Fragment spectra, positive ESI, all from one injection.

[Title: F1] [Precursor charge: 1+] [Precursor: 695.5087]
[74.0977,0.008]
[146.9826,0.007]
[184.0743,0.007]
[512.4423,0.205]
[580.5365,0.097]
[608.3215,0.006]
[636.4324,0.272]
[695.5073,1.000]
[M+Na]+ of SM 32:2;O2, C37H73N2O6P. Retention time: 4.5 min.
Peaks: 695.5073 C37H73N2NaO6P+ (precursor) | 636.4324 C34H64NNaO6P+ (C3H9N lost)

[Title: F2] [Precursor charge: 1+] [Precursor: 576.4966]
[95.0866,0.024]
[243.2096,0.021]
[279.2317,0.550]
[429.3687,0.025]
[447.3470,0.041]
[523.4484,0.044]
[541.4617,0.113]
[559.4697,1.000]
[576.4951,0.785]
Ion C36H66NO4+, likely [M+NH4]+ of C36H62O4; structure open. Class: Fatty Acyls. Retention time: 4.0 min.
Peaks: 576.4951 C36H66NO4+ (precursor) | 559.4697 C36H63O4+ (NH3 lost) | 541.4617 C36H61O3+ (H2O + NH3 lost) | 523.4484 C36H59O2+ (2 H2O + NH3 lost) | 447.3470 C28H47O4+ | 279.2317 C18H31O2+

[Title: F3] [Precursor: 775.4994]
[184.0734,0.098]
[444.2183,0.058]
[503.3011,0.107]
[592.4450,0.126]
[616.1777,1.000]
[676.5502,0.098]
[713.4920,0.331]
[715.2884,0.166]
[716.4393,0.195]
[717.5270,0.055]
Unassigned. Retention time: 5.1 min.

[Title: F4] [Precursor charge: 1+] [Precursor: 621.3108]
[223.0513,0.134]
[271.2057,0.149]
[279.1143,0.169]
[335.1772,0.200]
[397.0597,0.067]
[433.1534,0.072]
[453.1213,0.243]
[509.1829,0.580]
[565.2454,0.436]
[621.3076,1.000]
Ion C33H51O7P2+, likely [M+H]+ of C33H50O7P2; structure open. Class: Benzene and substituted derivatives. Retention time: 4.7 min.
Structure candidates for C33H50O7P2 [M+H]+, most likely first: 30% CC(C)(C)c1ccc(OP2OCC3(CO2)COP(=O)(Oc2ccc(C(C)(C)C)cc2C(C)(C)C)OC3)c(C(C)(C)C)c1 | 4% CC(C)(C)c1ccc(OP2(=O)OCC3(CO2)COP(=O)(c2ccc(C(C)(C)C)cc2C(C)(C)C)OC3)c(C(C)(C)C)c1 (in silico) | 66% other
Peaks: 621.3076 C33H51O7P2+ (precursor) | 565.2454 C29H43O7P2+ (C4H8 lost) | 509.1829 C25H35O7P2+ | 453.1213 C21H27O7P2+ | 433.1534 C19H31O7P2+ | 397.0597 C17H19O7P2+ | 271.2057 C19H27O+

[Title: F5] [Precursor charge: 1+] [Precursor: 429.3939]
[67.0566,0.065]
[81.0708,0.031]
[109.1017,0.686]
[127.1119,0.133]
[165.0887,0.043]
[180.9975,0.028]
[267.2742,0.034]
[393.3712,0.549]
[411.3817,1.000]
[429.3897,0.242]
Ion C26H53O4+, likely [M+H]+ of C26H52O4; structure open. Class: Fatty Acyls. Retention time: 4.5 min.
Peaks: 429.3897 C26H53O4+ (precursor) | 411.3817 C26H51O3+ (H2O lost) | 393.3712 C26H49O2+ (2 H2O lost) | 127.1119 C8H15O+ | 109.1017 C8H13+

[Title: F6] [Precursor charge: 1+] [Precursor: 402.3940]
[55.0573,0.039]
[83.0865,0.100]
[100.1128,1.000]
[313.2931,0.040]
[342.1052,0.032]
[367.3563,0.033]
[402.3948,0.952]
Composition C24H52NO3+; not identified further. Retention time: 2.8 min.
Peaks: 402.3948 C24H52NO3+ (precursor) | 100.1128 C6H14N+ | 83.0865 C6H11+

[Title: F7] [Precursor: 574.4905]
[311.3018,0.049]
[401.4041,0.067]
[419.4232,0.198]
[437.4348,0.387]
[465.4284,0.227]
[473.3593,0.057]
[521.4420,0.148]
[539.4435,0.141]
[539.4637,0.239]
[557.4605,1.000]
No confident match or formula. Retention time: 4.0 min.

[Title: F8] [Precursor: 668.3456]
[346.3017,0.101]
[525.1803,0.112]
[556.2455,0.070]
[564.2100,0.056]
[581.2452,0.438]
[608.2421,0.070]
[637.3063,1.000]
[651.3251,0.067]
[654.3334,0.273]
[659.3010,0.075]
No confident match or formula. Retention time: 2.7 min.

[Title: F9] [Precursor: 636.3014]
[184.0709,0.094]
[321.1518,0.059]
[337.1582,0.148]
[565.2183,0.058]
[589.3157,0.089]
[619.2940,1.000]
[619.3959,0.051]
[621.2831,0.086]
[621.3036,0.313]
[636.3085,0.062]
No confident match or formula. Retention time: 4.7 min.

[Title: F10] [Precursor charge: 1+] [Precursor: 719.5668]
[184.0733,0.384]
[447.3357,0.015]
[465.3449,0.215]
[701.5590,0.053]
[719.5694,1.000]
Ion C39H80N2O7P+, likely [M+H]+ of C39H79N2O7P; structure open. Retention time: 4.8 min.
Peaks: 719.5694 C39H80N2O7P+ (precursor) | 701.5590 C39H78N2O6P+ (H2O lost) | 465.3449 C23H50N2O5P+ | 184.0733 C5H15NO4P+

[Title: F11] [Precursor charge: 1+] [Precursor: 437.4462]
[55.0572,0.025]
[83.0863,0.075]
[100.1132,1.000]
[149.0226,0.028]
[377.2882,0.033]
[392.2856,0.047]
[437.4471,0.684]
Ion C28H57N2O+, likely [M+H]+ of C28H56N2O; structure open. Retention time: 4.5 min.
Peaks: 437.4471 C28H57N2O+ (precursor) | 100.1132 C6H14N+ | 83.0863 C6H11+

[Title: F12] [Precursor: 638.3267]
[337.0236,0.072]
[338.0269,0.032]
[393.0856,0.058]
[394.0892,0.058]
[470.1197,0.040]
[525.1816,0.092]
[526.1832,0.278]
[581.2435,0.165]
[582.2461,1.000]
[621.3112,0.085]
No confident match or formula. Retention time: 2.6 min.

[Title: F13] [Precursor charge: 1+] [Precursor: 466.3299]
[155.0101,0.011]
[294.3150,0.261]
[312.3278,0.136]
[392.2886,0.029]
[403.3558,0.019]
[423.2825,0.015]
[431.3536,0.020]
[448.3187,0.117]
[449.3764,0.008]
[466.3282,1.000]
Ion C23H49NO6P+, likely [M+H]+ of C23H48NO6P; structure open. Class: Glycerophospholipids. Retention time: 2.9 min.
Peaks: 466.3282 C23H49NO6P+ (precursor) | 448.3187 C23H47NO5P+ (H2O lost) | 312.3278 C20H42NO+ | 294.3150 C20H40N+ | 155.0101 C3H8O5P+

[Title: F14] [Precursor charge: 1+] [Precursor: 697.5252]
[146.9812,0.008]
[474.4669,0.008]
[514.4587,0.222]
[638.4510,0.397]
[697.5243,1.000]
[M+Na]+ of SM 32:1;O2, C37H75N2O6P. Retention time: 5.1 min.
Peaks: 697.5243 C37H75N2NaO6P+ (precursor) | 638.4510 C34H66NNaO6P+ (C3H9N lost)

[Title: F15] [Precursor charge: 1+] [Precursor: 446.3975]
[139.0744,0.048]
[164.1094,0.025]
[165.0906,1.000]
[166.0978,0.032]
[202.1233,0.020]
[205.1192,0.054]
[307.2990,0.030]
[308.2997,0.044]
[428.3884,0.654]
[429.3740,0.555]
Tentative composition C29H52NO2+. This ion alone may not settle the call. Retention time: 5.0 min.
Peaks: 429.3740 C29H49O2+ (NH3 lost) | 428.3884 C29H50NO+ (H2O lost) | 165.0906 C10H13O2+ | 139.0744 C8H11O2+

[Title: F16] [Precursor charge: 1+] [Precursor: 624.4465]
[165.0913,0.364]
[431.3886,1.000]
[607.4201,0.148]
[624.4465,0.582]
Ion C35H62NO8+, likely [M+NH4]+ of C35H58O8; structure open. Class: Prenol lipids. Retention time: 3.2 min.
Structure candidates for C35H58O8 [M+NH4]+, most likely first: 23% Cc1c(C)c2c(c(C)c1OC1OC(C(=O)O)C(O)C(O)C1O)CCC(C)(CCCC(C)CCCC(C)CCCC(C)C)O2 (in silico) | 77% other
Peaks: 624.4465 C35H62NO8+ (precursor) | 607.4201 C35H59O8+ (NH3 lost) | 431.3886 C29H51O2+ | 165.0913 C10H13O2+

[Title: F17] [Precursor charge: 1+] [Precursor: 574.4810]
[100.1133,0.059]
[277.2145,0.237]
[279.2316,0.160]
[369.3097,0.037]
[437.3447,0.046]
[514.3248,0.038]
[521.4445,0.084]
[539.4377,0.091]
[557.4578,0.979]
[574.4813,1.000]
Composition C36H64NO4+; not identified further. Retention time: 3.6 min.
Structure candidates for C36H60O4 [M+NH4]+, most likely first: 7% CCC=CCC=CCC=CCCCCCCCC(=O)OOC(=O)CCCCCCCC=CCC=CCCCCC | 5% CCC=CCC=CCC=CCCCCCCCC(=O)OC(CCCCCCC=CCC=CCCCCC)C(=O)O | 4% C=CCCCCC1C=CC(CCCCCCCC(=O)O)C(C=CCCCCCCCC(=O)O)C1CCCCC=C | 84% other
Peaks: 574.4813 C36H64NO4+ (precursor) | 557.4578 C36H61O4+ (NH3 lost) | 279.2316 C18H31O2+ | 277.2145 C18H29O2+

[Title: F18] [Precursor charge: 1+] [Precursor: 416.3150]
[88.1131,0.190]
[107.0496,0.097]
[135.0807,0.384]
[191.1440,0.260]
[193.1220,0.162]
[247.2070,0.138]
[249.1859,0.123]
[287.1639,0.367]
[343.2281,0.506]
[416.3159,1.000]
Composition C26H42NO3+; not identified further. Retention time: 4.3 min.
Peaks: 416.3159 C26H42NO3+ (precursor) | 343.2281 C22H31O3+ (C4H11N lost) | 287.1639 C18H23O3+ | 249.1859 C16H25O2+ | 247.2070 C17H27O+ | 193.1220 C12H17O2+ | 191.1440 C13H19O+ | 135.0807 C9H11O+ | 107.0496 C7H7O+

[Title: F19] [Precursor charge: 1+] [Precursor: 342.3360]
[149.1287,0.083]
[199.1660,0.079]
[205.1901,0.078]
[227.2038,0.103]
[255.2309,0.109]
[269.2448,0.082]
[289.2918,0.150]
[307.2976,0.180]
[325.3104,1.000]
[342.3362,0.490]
Composition C21H44NO2+; not identified further. Retention time: 4.0 min.
Structure candidates for C21H40O2 [M+NH4]+, most likely first: 10% 10-[(1R,2S)-2-octylcyclopropyl]decanoic acid, CCCCCCCCC1CC1CCCCCCCCCC(=O)O | 90% other
Peaks: 342.3362 C21H44NO2+ (precursor) | 325.3104 C21H41O2+ (NH3 lost) | 307.2976 C21H39O+ (H2O + NH3 lost) | 255.2309 C16H31O2+ (C5H13N lost)

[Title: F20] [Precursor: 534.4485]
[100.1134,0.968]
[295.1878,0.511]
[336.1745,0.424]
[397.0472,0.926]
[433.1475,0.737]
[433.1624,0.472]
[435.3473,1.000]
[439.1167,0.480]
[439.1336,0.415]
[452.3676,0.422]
No confident match or formula. Retention time: 4.5 min.

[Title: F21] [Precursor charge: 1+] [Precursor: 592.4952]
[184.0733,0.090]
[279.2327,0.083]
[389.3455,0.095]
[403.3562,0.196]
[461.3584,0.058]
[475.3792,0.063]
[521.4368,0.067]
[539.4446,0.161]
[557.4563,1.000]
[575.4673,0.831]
Ion C36H66NO5+, likely [M+NH4]+ of C36H62O5; structure open. Retention time: 2.6 min.
Peaks: 575.4673 C36H63O5+ (NH3 lost) | 557.4563 C36H61O4+ (H2O + NH3 lost) | 539.4446 C36H59O3+ (2 H2O + NH3 lost) | 521.4368 C36H57O2+ (H9NO3 lost) | 475.3792 C30H51O4+ | 403.3562 C27H47O2+ | 279.2327 C18H31O2+

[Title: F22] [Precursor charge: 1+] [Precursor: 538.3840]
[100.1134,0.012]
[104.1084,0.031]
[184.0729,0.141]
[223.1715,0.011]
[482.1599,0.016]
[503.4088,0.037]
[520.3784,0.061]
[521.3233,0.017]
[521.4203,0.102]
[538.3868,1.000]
Lipid: LPC 19:0 (C27H56NO7P, [M+H]+). Retention time: 2.9 min.
Peaks: 538.3868 C27H57NO7P+ (precursor) | 520.3784 C27H55NO6P+ (H2O lost) | 184.0729 C5H15NO4P+

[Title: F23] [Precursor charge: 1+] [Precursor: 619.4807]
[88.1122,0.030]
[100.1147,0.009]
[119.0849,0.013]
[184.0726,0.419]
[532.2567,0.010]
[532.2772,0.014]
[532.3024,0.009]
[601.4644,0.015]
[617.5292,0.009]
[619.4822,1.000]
Fragments are those of a sphingomyelin. Mass fits SM 28:1;O2, C33H67N2O6P, as [M+H]+. Retention time: 3.5 min.
Peaks: 619.4822 C33H68N2O6P+ (precursor) | 184.0726 C5H15NO4P+ | 88.1122 C5H14N+

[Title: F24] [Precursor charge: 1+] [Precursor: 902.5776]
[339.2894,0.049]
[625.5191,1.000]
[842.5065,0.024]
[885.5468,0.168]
Ion C47H85NO13P+, likely [M+NH4]+ of C47H81O13P; structure open. Retention time: 5.4 min.
Peaks: 885.5468 C47H82O13P+ (NH3 lost) | 339.2894 C21H39O3+

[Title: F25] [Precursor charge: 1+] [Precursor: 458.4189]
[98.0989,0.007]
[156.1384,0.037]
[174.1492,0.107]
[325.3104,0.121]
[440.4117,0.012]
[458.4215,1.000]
Ion C27H56NO4+, likely [M+H]+ of C27H55NO4; structure open. Class: Fatty Acyls. Retention time: 4.9 min.
Structure candidates for C27H55NO4 [M+H]+, most likely first: 10% CCCCCCCCCCCCCCCCCC(=O)OC(C)CN(CC(C)O)CC(C)O (in silico) | 90% other
Peaks: 458.4215 C27H56NO4+ (precursor) | 440.4117 C27H54NO3+ (H2O lost) | 325.3104 C21H41O2+ | 174.1492 C9H20NO2+ | 156.1384 C9H18NO+

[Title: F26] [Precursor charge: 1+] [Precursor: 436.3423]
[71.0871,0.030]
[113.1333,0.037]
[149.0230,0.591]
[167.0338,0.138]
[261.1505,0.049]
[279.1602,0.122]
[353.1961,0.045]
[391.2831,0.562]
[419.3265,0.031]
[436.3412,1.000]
Ion C26H46NO4+, likely [M+NH4]+ of C26H42O4; structure open. Class: Benzene and substituted derivatives. Retention time: 5.0 min.
Peaks: 436.3412 C26H46NO4+ (precursor) | 391.2831 C24H39O4+ (C2H7N lost) | 279.1602 C16H23O4+ | 167.0338 C8H7O4+ | 149.0230 C8H5O3+ | 113.1333 C8H17+

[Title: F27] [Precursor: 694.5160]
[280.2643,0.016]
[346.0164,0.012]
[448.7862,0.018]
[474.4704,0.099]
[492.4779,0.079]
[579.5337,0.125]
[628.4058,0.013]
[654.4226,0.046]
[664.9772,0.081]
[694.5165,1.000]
Not annotated. Retention time: 5.1 min.

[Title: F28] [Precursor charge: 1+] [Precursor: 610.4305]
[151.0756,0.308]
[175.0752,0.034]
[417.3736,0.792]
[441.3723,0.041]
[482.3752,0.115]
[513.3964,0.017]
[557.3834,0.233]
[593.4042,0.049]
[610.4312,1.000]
Ion C34H60NO8+, likely [M+NH4]+ of C34H56O8; structure open. Retention time: 3.0 min.
Structure candidates for C34H56O8 [M+NH4]+, most likely first: 19% Cc1c(OC2OC(C(=O)O)C(O)C(O)C2O)cc2c(c1C)OC(C)(CCCC(C)CCCC(C)CCCC(C)C)CC2 (in silico) | 81% other
Peaks: 610.4312 C34H60NO8+ (precursor) | 593.4042 C34H57O8+ (NH3 lost) | 557.3834 C34H53O6+ (2 H2O + NH3 lost) | 441.3723 C30H49O2+ | 417.3736 C28H49O2+ | 175.0752 C11H11O2+ | 151.0756 C9H11O2+

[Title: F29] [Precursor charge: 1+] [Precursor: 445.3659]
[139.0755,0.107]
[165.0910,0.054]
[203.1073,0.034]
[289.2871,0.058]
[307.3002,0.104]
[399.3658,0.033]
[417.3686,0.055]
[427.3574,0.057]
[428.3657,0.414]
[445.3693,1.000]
Composition C29H49O3+; not identified further. Retention time: 4.9 min.
Peaks: 445.3693 C29H49O3+ (precursor) | 427.3574 C29H47O2+ (H2O lost) | 307.3002 C21H39O+ | 289.2871 C21H37+ | 203.1073 C13H15O2+ | 165.0910 C10H13O2+ | 139.0755 C8H11O2+

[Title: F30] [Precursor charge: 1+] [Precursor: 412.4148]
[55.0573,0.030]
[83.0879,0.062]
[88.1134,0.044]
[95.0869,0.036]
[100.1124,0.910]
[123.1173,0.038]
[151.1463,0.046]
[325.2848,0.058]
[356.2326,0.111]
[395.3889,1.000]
Composition C26H54NO2+; not identified further. Retention time: 3.8 min.
Structure candidates for C26H53NO2 [M+H]+, most likely first: 11% N-(1-hydroxyhexan-2-yl)icosanamide, CCCCCCCCCCCCCCCCCCCC(=O)NC(CO)CCCC | 4% 2-aminoethyl tetracosanoate, CCCCCCCCCCCCCCCCCCCCCCCC(=O)OCCN | 4% CCCCCCCCCCCCCCCCCCCC(=O)NCCCCCCO (in silico) | 81% other
Peaks: 395.3889 C26H51O2+ (NH3 lost) | 100.1124 C6H14N+ | 88.1134 C5H14N+

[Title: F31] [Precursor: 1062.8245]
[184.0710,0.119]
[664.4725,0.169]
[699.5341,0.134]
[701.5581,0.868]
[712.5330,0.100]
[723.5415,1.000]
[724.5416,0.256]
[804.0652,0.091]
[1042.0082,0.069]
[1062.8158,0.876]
No annotation. Retention time: 5.3 min.

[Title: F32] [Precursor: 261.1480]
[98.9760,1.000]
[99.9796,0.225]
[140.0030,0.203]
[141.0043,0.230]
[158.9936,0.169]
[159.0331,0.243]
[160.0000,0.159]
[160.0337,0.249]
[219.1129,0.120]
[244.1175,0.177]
Unknown. Retention time: 4.1 min.

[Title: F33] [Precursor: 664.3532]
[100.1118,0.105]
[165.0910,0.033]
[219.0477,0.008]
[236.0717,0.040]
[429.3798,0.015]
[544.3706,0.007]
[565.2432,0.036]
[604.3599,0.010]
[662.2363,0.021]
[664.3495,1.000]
Not annotated. Retention time: 3.4 min.

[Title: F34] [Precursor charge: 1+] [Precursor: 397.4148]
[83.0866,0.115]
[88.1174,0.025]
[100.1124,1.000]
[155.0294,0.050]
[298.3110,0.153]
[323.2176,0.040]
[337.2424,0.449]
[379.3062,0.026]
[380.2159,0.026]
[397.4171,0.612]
Composition C25H53N2O+; not identified further. Retention time: 3.6 min.
Structure candidates for C25H52N2O [M+H]+, most likely first: 14% CCCCCCCCCCCCCCCCCCC(=O)NCCCCCCN (in silico) | 86% other
Peaks: 397.4171 C25H53N2O+ (precursor) | 298.3110 C19H40NO+ (C6H13N lost) | 100.1124 C6H14N+ | 83.0866 C6H11+

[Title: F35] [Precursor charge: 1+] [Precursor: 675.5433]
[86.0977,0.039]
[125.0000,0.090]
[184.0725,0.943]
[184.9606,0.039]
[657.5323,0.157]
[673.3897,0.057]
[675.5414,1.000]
SM 32:1;O2, C37H75N2O6P, [M+H]+; sphingomyelin by its class-specific fragments. Retention time: 5.1 min.
Peaks: 675.5414 C37H76N2O6P+ (precursor) | 657.5323 C37H74N2O5P+ (H2O lost) | 184.0725 C5H15NO4P+ | 125.0000 C2H6O4P+ | 86.0977 C5H12N+

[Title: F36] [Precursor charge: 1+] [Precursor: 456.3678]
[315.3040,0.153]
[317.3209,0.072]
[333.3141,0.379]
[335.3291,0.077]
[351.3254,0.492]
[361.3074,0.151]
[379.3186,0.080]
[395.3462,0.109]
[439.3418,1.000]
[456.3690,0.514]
Composition C26H50NO5+; not identified further. Retention time: 3.9 min.
Peaks: 456.3690 C26H50NO5+ (precursor) | 439.3418 C26H47O5+ (NH3 lost) | 379.3186 C24H43O3+ (C2H7NO2 lost) | 361.3074 C24H41O2+ (C2H9NO3 lost) | 351.3254 C23H43O2+ | 335.3291 C23H43O+ | 333.3141 C23H41O+ | 317.3209 C23H41+ | 315.3040 C23H39+

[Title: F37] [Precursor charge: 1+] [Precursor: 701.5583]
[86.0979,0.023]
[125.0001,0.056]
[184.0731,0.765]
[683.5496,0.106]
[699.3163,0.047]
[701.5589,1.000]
Lipid: SM 34:2;O2 (C39H77N2O6P, [M+H]+). Only the total of carbons and double bonds is known. Possibly an in-source product of F31. Retention time: 5.3 min.
Peaks: 701.5589 C39H78N2O6P+ (precursor) | 683.5496 C39H76N2O5P+ (H2O lost) | 184.0731 C5H15NO4P+ | 125.0001 C2H6O4P+

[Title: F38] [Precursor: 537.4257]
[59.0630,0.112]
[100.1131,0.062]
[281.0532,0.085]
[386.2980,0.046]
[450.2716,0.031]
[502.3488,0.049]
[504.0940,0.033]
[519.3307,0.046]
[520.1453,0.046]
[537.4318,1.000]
No confident match or formula. Retention time: 4.4 min.

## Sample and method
Organism or sample type: Homo sapiens
Treatment: peak exercise
Method: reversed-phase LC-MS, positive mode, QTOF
Material: plasma
Clinical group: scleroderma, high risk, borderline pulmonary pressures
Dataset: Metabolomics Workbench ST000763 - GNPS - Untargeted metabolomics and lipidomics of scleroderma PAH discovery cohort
